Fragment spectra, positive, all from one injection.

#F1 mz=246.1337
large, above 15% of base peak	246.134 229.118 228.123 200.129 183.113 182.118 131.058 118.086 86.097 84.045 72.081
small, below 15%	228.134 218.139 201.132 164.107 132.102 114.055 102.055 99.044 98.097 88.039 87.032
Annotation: Composition C11H20NO5+; not identified further. Confidence 0.95. It comes off at 23 s.

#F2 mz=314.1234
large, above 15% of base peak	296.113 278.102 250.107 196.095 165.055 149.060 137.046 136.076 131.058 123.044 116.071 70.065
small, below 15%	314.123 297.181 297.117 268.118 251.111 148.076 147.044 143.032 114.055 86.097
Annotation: Ion C14H20NO7+, likely [M+H]+ of C14H19NO7; structure open. Confidence 0.97. It comes off at 24 s.

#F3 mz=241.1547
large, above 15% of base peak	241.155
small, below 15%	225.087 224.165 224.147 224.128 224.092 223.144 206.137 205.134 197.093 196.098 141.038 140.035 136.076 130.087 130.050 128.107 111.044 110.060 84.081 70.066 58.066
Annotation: Composition C12H21N2O3+; not identified further. Confidence 0.94. It comes off at 25 s.

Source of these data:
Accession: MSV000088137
